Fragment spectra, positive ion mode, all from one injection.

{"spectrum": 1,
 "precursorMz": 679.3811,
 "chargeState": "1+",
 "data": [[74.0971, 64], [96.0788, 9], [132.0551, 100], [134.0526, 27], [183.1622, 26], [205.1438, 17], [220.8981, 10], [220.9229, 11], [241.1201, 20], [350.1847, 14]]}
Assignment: Not annotated. Elutes at 3.8 min.

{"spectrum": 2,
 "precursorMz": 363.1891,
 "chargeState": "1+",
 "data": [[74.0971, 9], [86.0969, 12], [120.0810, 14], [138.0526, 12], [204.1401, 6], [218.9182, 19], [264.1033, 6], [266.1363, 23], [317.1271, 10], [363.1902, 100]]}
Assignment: C17H28N2NaO5+; most likely C17H28N2O5 as [M+Na]+. No structure assigned. Likely class: Carboxylic acids and derivatives. Another ion of the same compound would help confirm this. Estimated probability 0.93. Elutes at 3.8 min.
Assigned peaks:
- 363.1902 precursor
- 266.1363 C12H21NNaO4+ (C5H7NO lost)
- 138.0526 C5H9NNaO2+
- 120.0810 C8H10N+
- 86.0969 C5H12N+
- 74.0971 C4H12N+

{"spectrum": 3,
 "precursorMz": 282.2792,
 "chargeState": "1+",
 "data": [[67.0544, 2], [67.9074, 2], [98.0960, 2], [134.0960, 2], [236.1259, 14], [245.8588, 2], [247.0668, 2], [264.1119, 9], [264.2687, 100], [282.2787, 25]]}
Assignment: C18H36NO+; most likely C18H35NO as [M+H]+. No structure assigned. Estimated probability 0.91. Elutes at 3.8 min.
Assigned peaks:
- 282.2787 precursor
- 264.2687 C18H34N+ (H2O lost)

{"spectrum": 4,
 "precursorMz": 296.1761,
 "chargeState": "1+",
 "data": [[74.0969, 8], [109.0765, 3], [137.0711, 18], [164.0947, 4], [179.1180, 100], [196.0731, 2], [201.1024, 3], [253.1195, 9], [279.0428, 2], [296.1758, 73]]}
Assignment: C18H22N3O+; most likely C18H21N3O as [M+H]+. No structure assigned. Likely class: Indoles and derivatives. Estimated probability 0.93. Elutes at 3.8 min.
Assigned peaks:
- 296.1758 precursor
- 179.1180 C10H15N2O+ (C8H7N lost)
- 137.0711 C7H9N2O+ (C11H13N lost)
- 74.0969 C4H12N+
Structure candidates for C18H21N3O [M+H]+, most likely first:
- COc1nc(CC(C)C)cnc1Cc1c[nH]c2ccccc12, p=0.20
- Cc1nc(CC(C)C)c(=O)[nH]c1Cc1c[nH]c2ccccc12 (in silico), p=0.07
- CC(C)C(C)c1ncc(Cc2c[nH]c3ccccc23)[nH]c1=O (in silico), p=0.05
- not listed, p=0.68

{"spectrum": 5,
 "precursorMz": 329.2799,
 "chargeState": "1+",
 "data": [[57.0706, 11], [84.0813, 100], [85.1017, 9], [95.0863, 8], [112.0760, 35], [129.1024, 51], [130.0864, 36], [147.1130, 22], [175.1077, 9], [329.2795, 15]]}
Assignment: C18H37N2O3+; most likely C18H36N2O3 as [M+H]+. No structure assigned. Likely class: Carboxylic acids and derivatives. Estimated probability 0.83. Elutes at 3.8 min.
Assigned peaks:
- 329.2795 precursor
- 175.1077 C7H15N2O3+ (C11H22 lost)
- 147.1130 C6H15N2O2+ (C12H22O lost)
- 130.0864 C6H12NO2+ (C12H25NO lost)
- 129.1024 C6H13N2O+
- 112.0760 C6H10NO+
- 95.0863 C7H11+
- 85.1017 C6H13+
- 84.0813 C5H10N+
- 57.0706 C4H9+
Structure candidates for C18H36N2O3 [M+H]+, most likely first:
- Lys-C12:0, CCCCCCCCCCCC(=O)NC(CCCCN)C(=O)O, p=0.28
- Lauroyl Lysine, CCCCCCCCCCCC(=O)NCCCCC(N)C(=O)O, p=0.05
- not listed, p=0.67

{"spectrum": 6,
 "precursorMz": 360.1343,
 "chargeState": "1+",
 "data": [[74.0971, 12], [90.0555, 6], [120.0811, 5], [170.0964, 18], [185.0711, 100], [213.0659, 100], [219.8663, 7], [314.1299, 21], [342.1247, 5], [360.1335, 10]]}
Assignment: C21H18N3O3+; most likely C21H17N3O3 as [M+H]+. No structure assigned. Likely class: Carboxylic acids and derivatives. Estimated probability 1.00. Elutes at 3.8 min.
Assigned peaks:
- 360.1335 precursor
- 342.1247 C21H16N3O2+ (H2O lost)
- 314.1299 C20H16N3O+ (CH2O2 lost)
- 213.0659 C12H9N2O2+ (C9H9NO lost)
- 185.0711 C11H9N2O+ (C10H9NO2 lost)
- 170.0964 C12H12N+ (C9H6N2O3 lost)
- 120.0811 C8H10N+
- 90.0555 C3H8NO2+
Structure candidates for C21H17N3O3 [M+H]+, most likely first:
- O=C(NC(Cc1ccccc1)C(=O)O)c1cc2c(cn1)[nH]c1ccccc12, p=0.48
- O=C(NC(Cc1ccccc1)C(=O)O)c1nccc2c1[nH]c1ccccc12, p=0.27
- not listed, p=0.25

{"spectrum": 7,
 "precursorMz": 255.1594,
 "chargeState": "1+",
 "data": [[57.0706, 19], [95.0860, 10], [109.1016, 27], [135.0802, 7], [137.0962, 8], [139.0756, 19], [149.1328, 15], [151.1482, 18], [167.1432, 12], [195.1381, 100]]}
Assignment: C14H23O4+; most likely C14H22O4 as [M+H]+. No structure assigned. Estimated probability 0.91. Elutes at 3.9 min.
Assigned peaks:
- 195.1381 C12H19O2+ (C2H4O2 lost)
- 167.1432 C11H19O+ (C3H4O3 lost)
- 151.1482 C11H19+ (C3H4O4 lost)
- 149.1328 C11H17+ (C3H6O4 lost)
- 139.0756 C8H11O2+ (C6H12O2 lost)
- 137.0962 C9H13O+ (C5H10O3 lost)
- 135.0802 C9H11O+ (C5H12O3 lost)
- 109.1016 C8H13+ (C6H10O4 lost)
- 95.0860 C7H11+ (C7H12O4 lost)
- 57.0706 C4H9+ (C10H14O4 lost)

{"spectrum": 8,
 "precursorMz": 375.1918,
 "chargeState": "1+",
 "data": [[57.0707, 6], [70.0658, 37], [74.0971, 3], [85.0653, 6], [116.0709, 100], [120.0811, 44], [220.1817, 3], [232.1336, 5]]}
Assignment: C20H27N2O5+; most likely C20H26N2O5 as [M+H]+. No structure assigned. Likely class: Carboxylic acids and derivatives. Estimated probability 1.00. Elutes at 3.9 min.
Assigned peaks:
- 232.1336 C14H18NO2+ (C6H9NO3 lost)
- 120.0811 C8H10N+
- 116.0709 C5H10NO2+
- 85.0653 C5H9O+
- 70.0658 C4H8N+
- 57.0707 C4H9+
Structure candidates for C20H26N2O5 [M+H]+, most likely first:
- CC(C)CC(=O)C(=O)NC(Cc1ccccc1)C(=O)N1CCCC1C(=O)O (in silico), p=0.11
- CCC(C)C(=O)C(=O)NC(Cc1ccccc1)C(=O)N1CCCC1C(=O)O (in silico), p=0.08
- not listed, p=0.81

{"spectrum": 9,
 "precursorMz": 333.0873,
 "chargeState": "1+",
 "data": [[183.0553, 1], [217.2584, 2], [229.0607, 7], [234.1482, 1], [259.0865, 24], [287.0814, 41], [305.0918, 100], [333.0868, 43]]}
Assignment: C19H13N2O4+; most likely C19H12N2O4 as [M+H]+. No structure assigned. Likely class: Harmala alkaloids. Estimated probability 1.00. Elutes at 3.9 min.
Assigned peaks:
- 333.0868 precursor
- 305.0918 C18H13N2O3+ (CO lost)
- 287.0814 C18H11N2O2+ (CH2O2 lost)
- 259.0865 C17H11N2O+ (C2H2O3 lost)
- 229.0607 C12H9N2O3+ (C7H4O lost)
Structure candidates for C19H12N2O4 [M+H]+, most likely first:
- O=C(O)c1cc2c([nH]c3ccccc32)c(C(=O)c2ccc(O)cc2)n1 (in silico), p=0.18
- not listed, p=0.82

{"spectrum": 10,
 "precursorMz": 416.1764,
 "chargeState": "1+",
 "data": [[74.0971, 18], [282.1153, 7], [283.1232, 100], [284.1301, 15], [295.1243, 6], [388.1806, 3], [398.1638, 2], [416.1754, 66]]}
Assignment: Best formula C18H19F2N9O as [M+H]+; not identified further. Elutes at 3.9 min.
Assigned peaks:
- 416.1754 precursor
- 284.1301 C10H14F2N8+•
- 283.1232 C10H13F2N8+ (C8H7NO lost)
- 282.1153 C15H13FN5+ (C3H7FN4O lost)
- 74.0971 C4H12N+

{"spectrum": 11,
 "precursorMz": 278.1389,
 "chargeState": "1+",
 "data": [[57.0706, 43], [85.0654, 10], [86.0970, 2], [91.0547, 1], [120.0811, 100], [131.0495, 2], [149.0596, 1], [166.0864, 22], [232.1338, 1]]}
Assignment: C15H20NO4+; most likely C15H19NO4 as [M+H]+. No structure assigned. Likely class: Carboxylic acids and derivatives. Estimated probability 0.99. Elutes at 3.9 min.
Assigned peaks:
- 166.0864 C9H12NO2+ (C6H8O2 lost)
- 120.0811 C8H10N+ (C7H10O4 lost)
- 85.0654 C5H9O+ (C10H11NO3 lost)
- 57.0706 C4H9+
Structure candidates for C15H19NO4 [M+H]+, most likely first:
- CC(C)CC(=O)C(=O)NC(Cc1ccccc1)C(=O)O (in silico), p=0.15
- CCC(C)C(=O)C(=O)NC(Cc1ccccc1)C(=O)O (in silico), p=0.03
- not listed, p=0.82

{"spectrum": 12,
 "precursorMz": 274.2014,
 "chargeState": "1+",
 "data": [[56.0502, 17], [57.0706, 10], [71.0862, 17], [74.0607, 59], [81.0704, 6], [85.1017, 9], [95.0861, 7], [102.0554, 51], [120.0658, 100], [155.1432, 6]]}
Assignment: C14H28NO4+; most likely C14H27NO4 as [M+H]+. No structure assigned. Estimated probability 1.00. Elutes at 4.0 min.
Assigned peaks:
- 155.1432 C10H19O+ (C4H9NO3 lost)
- 120.0658 C4H10NO3+ (C10H18O lost)
- 102.0554 C4H8NO2+ (C10H20O2 lost)
- 95.0861 C7H11+ (C7H17NO4 lost)
- 85.1017 C6H13+ (C8H15NO4 lost)
- 81.0704 C6H9+ (C8H19NO4 lost)
- 74.0607 C3H8NO+
- 71.0862 C5H11+
- 57.0706 C4H9+
- 56.0502 C3H6N+
Structure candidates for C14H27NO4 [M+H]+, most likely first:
- Thr-C10:0, CCCCCCCCCC(=O)NC(C(=O)O)C(C)O (in silico), p=0.11
- not listed, p=0.89

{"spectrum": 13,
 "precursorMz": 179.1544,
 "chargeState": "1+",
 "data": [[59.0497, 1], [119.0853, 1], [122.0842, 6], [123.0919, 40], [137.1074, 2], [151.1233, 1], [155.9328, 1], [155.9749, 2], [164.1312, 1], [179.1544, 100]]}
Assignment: C11H19N2+; most likely C11H18N2 as [M+H]+. No structure assigned. Likely class: Diazines. Estimated probability 0.92. Elutes at 4.0 min.
Assigned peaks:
- 179.1544 precursor
- 137.1074 C8H13N2+ (C3H6 lost)
- 123.0919 C7H11N2+ (C4H8 lost)
- 122.0842 C7H10N2+•
Structure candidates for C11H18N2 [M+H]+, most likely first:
- Cc1cnc(C)c(CCC(C)C)n1, p=0.10
- 2,5-Dimethyl-3-(2-methylbutyl)pyrazine, CCC(C)Cc1nc(C)cnc1C, p=0.05
- not listed, p=0.85

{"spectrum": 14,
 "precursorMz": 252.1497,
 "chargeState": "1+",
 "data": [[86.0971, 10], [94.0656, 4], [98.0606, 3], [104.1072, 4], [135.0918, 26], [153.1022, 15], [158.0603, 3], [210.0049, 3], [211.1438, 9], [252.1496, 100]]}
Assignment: Ion formula C16H18N3+; adduct and structure open. Likely class: Indoles and derivatives. Estimated probability 0.98. Elutes at 4.0 min.
Assigned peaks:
- 252.1496 precursor
- 135.0918 C8H11N2+ (C8H7N lost)
- 94.0656 C6H8N+ (C10H10N2 lost)
- 86.0971 C5H12N+ (C11H6N2 lost)

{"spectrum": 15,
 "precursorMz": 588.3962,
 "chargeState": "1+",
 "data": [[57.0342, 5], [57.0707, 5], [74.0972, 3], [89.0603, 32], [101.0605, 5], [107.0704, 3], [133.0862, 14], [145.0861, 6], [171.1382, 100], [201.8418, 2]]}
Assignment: C27H58NO12+; most likely C27H54O12 as [M+NH4]+. No structure assigned. Likely class: Glycerolipids. Estimated probability 0.99. Elutes at 4.0 min.
Assigned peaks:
- 171.1382 C10H19O2+
- 145.0861 C7H13O3+
- 133.0862 C6H13O3+
- 101.0605 C5H9O2+
- 89.0603 C4H9O2+
- 57.0707 C4H9+
- 57.0342 C3H5O+
Structure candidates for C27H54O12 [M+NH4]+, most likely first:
- CCCCCCCC(=O)OCCOCCOCCOCCOCC(O)COCCOCCOCCOCCO, p=0.48
- CCCCCCCC(=O)OCCOCCOCCOCCOCCOCCOCCOCCOCC(O)CO, p=0.08
- not listed, p=0.44

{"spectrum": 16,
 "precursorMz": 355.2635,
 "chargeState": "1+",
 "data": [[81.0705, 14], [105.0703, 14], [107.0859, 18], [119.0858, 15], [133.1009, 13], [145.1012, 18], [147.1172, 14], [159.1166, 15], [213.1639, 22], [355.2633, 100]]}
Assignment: Ion formula C24H35O2+; adduct and structure open. Likely class: Steroids and steroid derivatives. Estimated probability 1.00. Elutes at 4.0 min.
Assigned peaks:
- 355.2633 precursor
- 213.1639 C16H21+ (C8H14O2 lost)
- 159.1166 C12H15+ (C12H20O2 lost)
- 147.1172 C11H15+
- 145.1012 C11H13+
- 133.1009 C10H13+
- 119.0858 C9H11+
- 107.0859 C8H11+
- 105.0703 C8H9+
- 81.0705 C6H9+

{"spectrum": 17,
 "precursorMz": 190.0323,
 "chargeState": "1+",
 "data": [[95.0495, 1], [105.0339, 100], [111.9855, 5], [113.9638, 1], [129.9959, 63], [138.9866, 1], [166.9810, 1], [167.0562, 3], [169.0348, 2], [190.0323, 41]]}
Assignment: Ion formula C10H8NOS+; adduct and structure open. Likely class: Organooxygen compounds. Estimated probability 0.99. Elutes at 4.0 min.
Assigned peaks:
- 190.0323 precursor
- 111.9855 C4H2NOS+ (C6H6 lost)
- 105.0339 C7H5O+ (C3H3NS lost)

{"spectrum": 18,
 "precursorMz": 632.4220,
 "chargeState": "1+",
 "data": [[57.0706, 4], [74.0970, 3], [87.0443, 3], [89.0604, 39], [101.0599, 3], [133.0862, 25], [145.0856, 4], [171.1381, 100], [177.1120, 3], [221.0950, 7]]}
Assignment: C29H62NO13+; most likely C29H58O13 as [M+NH4]+. No structure assigned. Estimated probability 0.98. Elutes at 4.0 min.
Assigned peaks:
- 171.1381 C10H19O2+
- 145.0856 C7H13O3+
- 133.0862 C6H13O3+
- 89.0604 C4H9O2+
Structure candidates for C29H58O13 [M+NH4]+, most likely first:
- CCCCCCCC(=O)OCCOCCOCCOCCOCCOCC(O)COCCOCCOCCOCCO (in silico), p=0.09
- CCCCCCCC(=O)OCCOCCOCCOCCOCCOCCOCCOCCOCCOCC(O)CO (in silico), p=0.06
- not listed, p=0.85

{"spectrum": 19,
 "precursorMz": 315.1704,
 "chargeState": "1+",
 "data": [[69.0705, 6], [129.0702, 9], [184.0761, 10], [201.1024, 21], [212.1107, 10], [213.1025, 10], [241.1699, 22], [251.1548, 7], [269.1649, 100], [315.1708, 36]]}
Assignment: C18H23N2O3+; most likely C18H22N2O3 as [M+H]+. No structure assigned. Likely class: Carboxylic acids and derivatives. Estimated probability 0.80. Elutes at 4.0 min.
Assigned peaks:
- 315.1708 precursor
- 269.1649 C17H21N2O+ (CH2O2 lost)
- 251.1548 C17H19N2+ (CH2O2 + H2O lost)
- 241.1699 C16H21N2+ (C2H2O3 lost)
- 213.1025 C13H13N2O+ (C5H10O2 lost)
- 201.1024 C12H13N2O+ (C6H10O2 lost)
- 184.0761 C12H10NO+ (C6H13NO2 lost)
- 129.0702 C10H9+ (C8H14N2O3 lost)
- 69.0705 C5H9+

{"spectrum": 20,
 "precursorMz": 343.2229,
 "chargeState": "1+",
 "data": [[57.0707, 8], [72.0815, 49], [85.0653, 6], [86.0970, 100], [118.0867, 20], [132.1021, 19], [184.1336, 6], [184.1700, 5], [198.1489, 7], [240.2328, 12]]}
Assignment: C17H31N2O5+; most likely C17H30N2O5 as [M+H]+. No structure assigned. Likely class: Carboxylic acids and derivatives. Estimated probability 0.99. Elutes at 4.0 min.
Assigned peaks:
- 240.2328 C15H30NO+ (C2HNO4 lost)
- 198.1489 C11H20NO2+ (C6H11NO3 lost)
- 184.1700 C11H22NO+ (C6H9NO4 lost)
- 184.1336 C10H18NO2+ (C7H13NO3 lost)
- 132.1021 C6H14NO2+
- 118.0867 C5H12NO2+
- 86.0970 C5H12N+
- 85.0653 C5H9O+
- 72.0815 C4H10N+
- 57.0707 C4H9+

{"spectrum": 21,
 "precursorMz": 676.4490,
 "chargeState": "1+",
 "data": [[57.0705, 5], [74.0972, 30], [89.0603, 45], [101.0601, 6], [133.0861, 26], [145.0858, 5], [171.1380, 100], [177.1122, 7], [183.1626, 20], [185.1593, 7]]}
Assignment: Ion formula C31H66NO14+; adduct and structure open. Likely class: Glycerolipids. Estimated probability 0.99. Elutes at 4.0 min.
Assigned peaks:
- 177.1122 C8H17O4+
- 171.1380 C10H19O2+
- 145.0858 C7H13O3+
- 133.0861 C6H13O3+
- 101.0601 C5H9O2+
- 89.0603 C4H9O2+
- 57.0705 C4H9+

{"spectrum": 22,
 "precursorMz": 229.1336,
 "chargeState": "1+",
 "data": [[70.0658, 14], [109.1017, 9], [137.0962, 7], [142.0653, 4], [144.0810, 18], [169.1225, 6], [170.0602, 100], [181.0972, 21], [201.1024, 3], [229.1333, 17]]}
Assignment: C14H17N2O+; most likely C14H16N2O as [M+H]+. No structure assigned. Estimated probability 0.89. Elutes at 4.0 min.
Assigned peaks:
- 229.1333 precursor
- 170.0602 C11H8NO+ (C3H9N lost)
- 144.0810 C10H10N+ (C4H7NO lost)
- 142.0653 C10H8N+ (C4H9NO lost)
- 137.0962 C9H13O+ (C5H4N2 lost)
- 109.1017 C8H13+ (C6H4N2O lost)
- 70.0658 C4H8N+ (C10H9NO lost)
Structure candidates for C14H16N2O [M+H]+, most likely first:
- 3-(1H-indol-3-yl)-N-propan-2-ylprop-2-enamide, CC(C)NC(=O)C=Cc1c[nH]c2ccccc12, p=0.08
- CCCNC(=O)C=Cc1c[nH]c2ccccc12 (in silico), p=0.05
- not listed, p=0.87

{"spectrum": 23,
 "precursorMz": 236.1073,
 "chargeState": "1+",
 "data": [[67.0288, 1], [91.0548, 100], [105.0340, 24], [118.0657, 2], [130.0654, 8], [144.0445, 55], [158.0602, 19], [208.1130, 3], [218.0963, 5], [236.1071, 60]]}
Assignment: C16H14NO+; most likely C16H13NO as [M+H]+. No structure assigned. Estimated probability 0.99. Elutes at 4.0 min.
Assigned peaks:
- 236.1071 precursor
- 218.0963 C16H12N+ (H2O lost)
- 158.0602 C10H8NO+ (C6H6 lost)
- 144.0445 C9H6NO+ (C7H8 lost)
- 130.0654 C9H8N+ (C7H6O lost)
- 105.0340 C7H5O+ (C9H9N lost)
- 91.0548 C7H7+ (C9H7NO lost)
Structure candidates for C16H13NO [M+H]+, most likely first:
- 1-(1H-indol-3-yl)-2-phenylethanone, O=C(Cc1ccccc1)c1c[nH]c2ccccc12, p=0.19
- not listed, p=0.81

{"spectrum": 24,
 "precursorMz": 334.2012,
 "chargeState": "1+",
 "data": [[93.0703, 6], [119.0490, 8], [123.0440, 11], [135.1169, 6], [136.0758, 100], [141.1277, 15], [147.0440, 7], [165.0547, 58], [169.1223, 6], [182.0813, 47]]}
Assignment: C19H28NO4+; most likely C19H27NO4 as [M+H]+. No structure assigned. Estimated probability 0.97. Elutes at 4.0 min.
Assigned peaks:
- 182.0813 C9H12NO3+ (C10H16O lost)
- 169.1223 C10H17O2+ (C9H11NO2 lost)
- 165.0547 C9H9O3+ (C10H19NO lost)
- 147.0440 C9H7O2+ (C10H21NO2 lost)
- 141.1277 C9H17O+ (C10H11NO3 lost)
- 136.0758 C8H10NO+ (C11H18O3 lost)
- 135.1169 C10H15+ (C9H13NO4 lost)
- 123.0440 C7H7O2+
- 119.0490 C8H7O+
- 93.0703 C7H9+

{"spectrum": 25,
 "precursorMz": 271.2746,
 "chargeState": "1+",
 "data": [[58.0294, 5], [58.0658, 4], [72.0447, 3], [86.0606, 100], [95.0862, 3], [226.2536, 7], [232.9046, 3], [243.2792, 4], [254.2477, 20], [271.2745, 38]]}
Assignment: Ion formula C16H35N2O+; adduct and structure open. Estimated probability 0.99. Elutes at 4.1 min.
Assigned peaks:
- 271.2745 precursor
- 254.2477 C16H32NO+ (NH3 lost)
- 243.2792 C15H35N2+ (CO lost)
- 226.2536 C15H32N+ (CH3NO lost)
- 86.0606 C4H8NO+ (C12H27N lost)
- 58.0658 C3H8N+
- 58.0294 C2H4NO+

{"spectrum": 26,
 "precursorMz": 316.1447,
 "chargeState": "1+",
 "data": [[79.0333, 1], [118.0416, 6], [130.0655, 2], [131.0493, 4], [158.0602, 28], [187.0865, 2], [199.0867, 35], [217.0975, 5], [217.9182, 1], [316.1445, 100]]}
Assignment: C20H18N3O+; most likely C20H17N3O as [M+H]+. No structure assigned. Estimated probability 0.89. Elutes at 4.1 min.
Assigned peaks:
- 316.1445 precursor
- 199.0867 C12H11N2O+ (C8H7N lost)
- 187.0865 C11H11N2O+ (C9H7N lost)
- 158.0602 C10H8NO+ (C10H10N2 lost)
- 131.0493 C9H7O+ (C11H11N3 lost)
- 130.0655 C9H8N+ (C11H10N2O lost)
- 118.0416 C8H6O+•

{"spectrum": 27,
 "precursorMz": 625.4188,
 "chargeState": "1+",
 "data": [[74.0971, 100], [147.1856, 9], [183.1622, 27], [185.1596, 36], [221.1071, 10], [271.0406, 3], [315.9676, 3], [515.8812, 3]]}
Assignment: No confident match or formula. Elutes at 4.1 min.

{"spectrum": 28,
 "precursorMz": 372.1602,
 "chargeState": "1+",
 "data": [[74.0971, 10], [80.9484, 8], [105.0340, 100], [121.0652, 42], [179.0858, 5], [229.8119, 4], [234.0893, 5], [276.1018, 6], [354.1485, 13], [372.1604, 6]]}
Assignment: C24H22NO3+; most likely C24H21NO3 as [M+H]+. No structure assigned. Estimated probability 0.90. Elutes at 4.2 min.
Assigned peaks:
- 372.1604 precursor
- 354.1485 C24H20NO2+ (H2O lost)
- 276.1018 C18H14NO2+ (C6H8O lost)
- 179.0858 C14H11+ (C10H11NO3 lost)
- 121.0652 C8H9O+
- 105.0340 C7H5O+
- 74.0971 C4H12N+
Structure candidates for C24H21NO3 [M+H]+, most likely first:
- 3-hydroxy-3-phenacyl-1-(2-phenylethyl)indol-2-one, O=C(CC1(O)C(=O)N(CCc2ccccc2)c2ccccc21)c1ccccc1, p=0.19
- 3-hydroxy-1-[(4-methylphenyl)methyl]-3-phenacylindol-2-one, Cc1ccc(CN2C(=O)C(O)(CC(=O)c3ccccc3)c3ccccc32)cc1, p=0.04
- O=C(C(C=NCCc1ccc(O)cc1)=C(O)c1ccccc1)c1ccccc1, p=0.03
- not listed, p=0.74

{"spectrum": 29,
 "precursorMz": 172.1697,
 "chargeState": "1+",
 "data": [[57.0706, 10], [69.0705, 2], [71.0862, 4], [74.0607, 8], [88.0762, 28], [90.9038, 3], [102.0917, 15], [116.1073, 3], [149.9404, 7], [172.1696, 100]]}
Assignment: C10H22NO+; most likely C10H21NO as [M+H]+. No structure assigned. Estimated probability 0.99. Elutes at 4.2 min.
Assigned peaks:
- 172.1696 precursor
- 116.1073 C6H14NO+ (C4H8 lost)
- 102.0917 C5H12NO+ (C5H10 lost)
- 88.0762 C4H10NO+ (C6H12 lost)
- 74.0607 C3H8NO+ (C7H14 lost)
- 71.0862 C5H11+ (C5H11NO lost)
- 69.0705 C5H9+ (C5H13NO lost)
- 57.0706 C4H9+ (C6H13NO lost)
Structure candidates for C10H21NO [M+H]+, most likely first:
- Decanamide, CCCCCCCCCC(N)=O, p=0.49
- not listed, p=0.51

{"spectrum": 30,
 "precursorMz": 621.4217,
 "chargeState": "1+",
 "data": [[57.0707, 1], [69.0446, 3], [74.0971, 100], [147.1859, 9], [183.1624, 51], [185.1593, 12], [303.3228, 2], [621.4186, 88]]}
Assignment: Unknown. Elutes at 4.2 min.

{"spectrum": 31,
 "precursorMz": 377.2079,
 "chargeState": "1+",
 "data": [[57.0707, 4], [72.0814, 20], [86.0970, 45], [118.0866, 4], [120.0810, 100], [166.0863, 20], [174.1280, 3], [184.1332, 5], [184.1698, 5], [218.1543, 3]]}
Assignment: C20H29N2O5+; most likely C20H28N2O5 as [M+H]+. No structure assigned. Likely class: Carboxylic acids and derivatives. Estimated probability 0.99. Elutes at 4.2 min.
Assigned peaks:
- 184.1698 C11H22NO+ (C9H7NO4 lost)
- 184.1332 C10H18NO2+ (C10H11NO3 lost)
- 166.0863 C9H12NO2+
- 120.0810 C8H10N+
- 86.0970 C5H12N+
- 72.0814 C4H10N+

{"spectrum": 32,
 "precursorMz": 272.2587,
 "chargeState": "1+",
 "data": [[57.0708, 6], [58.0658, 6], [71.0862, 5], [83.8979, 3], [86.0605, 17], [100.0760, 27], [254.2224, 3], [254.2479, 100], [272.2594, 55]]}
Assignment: C16H34NO2+; most likely C16H33NO2 as [M+H]+. No structure assigned. Estimated probability 0.80. Elutes at 4.2 min.
Assigned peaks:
- 272.2594 precursor
- 254.2479 C16H32NO+ (H2O lost)
- 100.0760 C5H10NO+ (C11H24O lost)
- 86.0605 C4H8NO+ (C12H26O lost)
- 71.0862 C5H11+
- 58.0658 C3H8N+
- 57.0708 C4H9+
Structure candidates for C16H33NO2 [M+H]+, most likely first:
- CCCCCCCCCCCCN1CCOC(O)C1 (in silico), p=0.11
- not listed, p=0.89

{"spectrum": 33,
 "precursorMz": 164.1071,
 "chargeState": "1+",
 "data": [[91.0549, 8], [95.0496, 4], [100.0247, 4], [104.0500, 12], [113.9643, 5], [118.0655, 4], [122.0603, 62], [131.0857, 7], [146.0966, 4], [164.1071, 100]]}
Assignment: C10H14NO+; most likely C10H13NO as [M+H]+. No structure assigned. Estimated probability 0.99. Elutes at 4.2 min.
Assigned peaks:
- 164.1071 precursor
- 146.0966 C10H12N+ (H2O lost)
- 122.0603 C7H8NO+ (C3H6 lost)
- 118.0655 C8H8N+ (C2H6O lost)
- 104.0500 C7H6N+ (C3H8O lost)
- 95.0496 C6H7O+ (C4H7N lost)
- 91.0549 C7H7+ (C3H7NO lost)

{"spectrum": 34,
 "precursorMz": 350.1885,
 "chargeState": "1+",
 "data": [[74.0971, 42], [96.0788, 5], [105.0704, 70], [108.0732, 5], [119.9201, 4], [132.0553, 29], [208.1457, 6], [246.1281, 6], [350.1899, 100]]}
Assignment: Unassigned. Elutes at 4.3 min.

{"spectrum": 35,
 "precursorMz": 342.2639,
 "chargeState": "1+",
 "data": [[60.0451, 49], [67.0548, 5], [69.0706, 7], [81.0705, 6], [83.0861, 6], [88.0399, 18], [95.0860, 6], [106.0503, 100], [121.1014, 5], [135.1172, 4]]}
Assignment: Ion formula C19H36NO4+; adduct and structure open. Likely class: Carboxylic acids and derivatives. Estimated probability 1.00. Elutes at 4.3 min.
Assigned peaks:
- 121.1014 C9H13+
- 106.0503 C3H8NO3+
- 95.0860 C7H11+
- 88.0399 C3H6NO2+
- 83.0861 C6H11+
- 81.0705 C6H9+
- 69.0706 C5H9+
- 67.0548 C5H7+
- 60.0451 C2H6NO+

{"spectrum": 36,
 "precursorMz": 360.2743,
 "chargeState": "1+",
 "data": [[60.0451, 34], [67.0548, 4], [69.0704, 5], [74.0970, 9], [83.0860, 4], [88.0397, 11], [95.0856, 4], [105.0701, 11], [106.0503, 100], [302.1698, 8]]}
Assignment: C19H38NO5+; most likely C19H37NO5 as [M+H]+. No structure assigned. Likely class: Carboxylic acids and derivatives. Estimated probability 0.98. Elutes at 4.3 min.
Assigned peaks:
- 106.0503 C3H8NO3+
- 105.0701 C8H9+
- 88.0397 C3H6NO2+
- 83.0860 C6H11+
- 74.0970 C4H12N+
- 69.0704 C5H9+
- 60.0451 C2H6NO+

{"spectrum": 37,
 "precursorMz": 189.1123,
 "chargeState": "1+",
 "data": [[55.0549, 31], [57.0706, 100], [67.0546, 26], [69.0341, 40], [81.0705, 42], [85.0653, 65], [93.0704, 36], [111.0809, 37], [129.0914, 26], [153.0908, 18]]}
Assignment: Ion formula C9H17O4+; adduct and structure open. Estimated probability 0.99. Elutes at 4.3 min.
Assigned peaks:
- 153.0908 C9H13O2+ (2 H2O lost)
- 129.0914 C7H13O2+ (C2H4O2 lost)
- 111.0809 C7H11O+ (C2H6O3 lost)
- 93.0704 C7H9+ (C2H8O4 lost)
- 85.0653 C5H9O+ (C4H8O3 lost)
- 81.0705 C6H9+ (C3H8O4 lost)
- 69.0341 C4H5O+ (C5H12O3 lost)
- 67.0546 C5H7+ (C4H10O4 lost)
- 57.0706 C4H9+ (C5H8O4 lost)
- 55.0549 C4H7+ (C5H10O4 lost)

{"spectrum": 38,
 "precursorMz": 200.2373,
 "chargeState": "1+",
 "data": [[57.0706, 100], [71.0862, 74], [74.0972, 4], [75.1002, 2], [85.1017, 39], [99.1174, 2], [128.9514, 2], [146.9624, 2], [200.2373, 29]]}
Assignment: Ion formula C13H30N+; adduct and structure open. Likely class: Organonitrogen compounds. Estimated probability 1.00. Elutes at 4.4 min.
Assigned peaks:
- 200.2373 precursor
- 85.1017 C6H13+ (C7H17N lost)
- 74.0972 C4H12N+ (C9H18 lost)
- 71.0862 C5H11+ (C8H19N lost)
- 57.0706 C4H9+ (C9H21N lost)

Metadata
Source: Bacillus subtilis
Sample metadata: treatment: sulfadimethoxine
Project: ChemProp2-Xenobiotic Metabolism
